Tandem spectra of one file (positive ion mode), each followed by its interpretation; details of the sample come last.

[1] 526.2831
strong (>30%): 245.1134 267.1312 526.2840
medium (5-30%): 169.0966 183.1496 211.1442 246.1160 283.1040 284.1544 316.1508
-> Likely formula C24H39N5O8 ([M+H]+, ion C24H40N5O8+). Class: Polypeptides. RT 219 s.
Annotated peaks: 169.0966 = C8H13N2O2+ | 183.1496 = C10H19N2O+ | 211.1442 = C11H19N2O2+ | 284.1544 = C8H22N5O6+ | 526.2840 = C24H40N5O8+ (precursor)

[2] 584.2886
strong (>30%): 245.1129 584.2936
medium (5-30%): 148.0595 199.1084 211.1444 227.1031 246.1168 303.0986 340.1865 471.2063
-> Likely formula C26H41N5O10 ([M+H]+, ion C26H42N5O10+). RT 224 s.
Chance of each structure for C26H41N5O10 [M+H]+: CCC(C)C(N)C(=O)N1CCCC1C(=O)NC(CCC(=O)O)C(=O)N1CCCC1C(=O)NC(CCC(=O)O)C(=O)O (in silico) 0.10 | CC(C)CC(N)C(=O)N1CCCC1C(=O)NC(CCC(=O)O)C(=O)N1CCCC1C(=O)NC(CCC(=O)O)C(=O)O (in silico) 0.04 | none of these 0.86

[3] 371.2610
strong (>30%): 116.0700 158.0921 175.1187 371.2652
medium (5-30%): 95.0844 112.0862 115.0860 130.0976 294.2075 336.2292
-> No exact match. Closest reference: 3-hydroxyundecanoyl arginine, CCCCCCCCC(O)CC(=O)NC(CCCNC(=N)N)C(=O)O ([M+H]+ 359.2653), shifted by +12.0000 (+C). Ion C18H35N4O4+, neutral C18H34N4O4. Treat the relationship as a lead only. RT 408 s.
Annotated peaks: 95.0844 = C7H11+ | 112.0862 = C5H10N3+ | 115.0860 = C5H11N2O+ | 116.0700 = C5H10NO2+ | 130.0976 = C5H12N3O+ | 158.0921 = C6H12N3O2+ | 175.1187 = C6H15N4O2+ | 294.2075 = C17H28NO3+ loss of CH7N3O | 336.2292 = C18H30N3O3+ loss of H2O + NH3 | 371.2652 = C18H35N4O4+ (precursor)

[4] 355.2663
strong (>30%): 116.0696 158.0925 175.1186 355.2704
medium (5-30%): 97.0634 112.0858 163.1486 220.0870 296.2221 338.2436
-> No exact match. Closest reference: FA 18:1 amide of arginine ([M+H]+ 439.3643), shifted by -84.0939 (-C6H12). Formula C18H34N4O3, [M+H]+. Suggests C6H12 fewer (shorter chain). The link is tentative. RT 455 s.
Annotated peaks: 112.0858 = C5H10N3+ | 116.0696 = C5H10NO2+ | 158.0925 = C6H12N3O2+ | 163.1486 = C12H19+ | 175.1186 = C6H15N4O2+ | 296.2221 = C17H30NO3+ loss of CH5N3 | 338.2436 = C18H32N3O3+ loss of NH3 | 355.2704 = C18H35N4O3+ (precursor)

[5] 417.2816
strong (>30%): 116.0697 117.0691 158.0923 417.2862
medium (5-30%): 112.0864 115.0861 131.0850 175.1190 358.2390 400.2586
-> C23H37N4O3+ fits the precursor and fragments; [M+NH4]+ of C23H33N3O3. Structure not assigned. RT 495 s.
Annotated peaks: 112.0864 = C5H10N3+ | 115.0861 = C5H11N2O+ | 116.0697 = C5H10NO2+ | 117.0691 = C9H9+ | 131.0850 = C10H11+ | 158.0923 = C6H12N3O2+ | 175.1190 = C6H15N4O2+ | 358.2390 = C22H32NO3+ loss of CH5N3 | 400.2586 = C23H34N3O3+ loss of NH3 | 417.2862 = C23H37N4O3+ (precursor)

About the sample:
Organism: Photorhabdus or Xenorhabdus
Acquired on: impact
Preparation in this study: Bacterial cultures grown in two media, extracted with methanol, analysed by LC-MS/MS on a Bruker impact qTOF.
Extract: methanol
Method: Bruker impact qTOF LC-MS/MS
Material: bacterial culture extract
Title: PhotoXeno Thai screen
Repository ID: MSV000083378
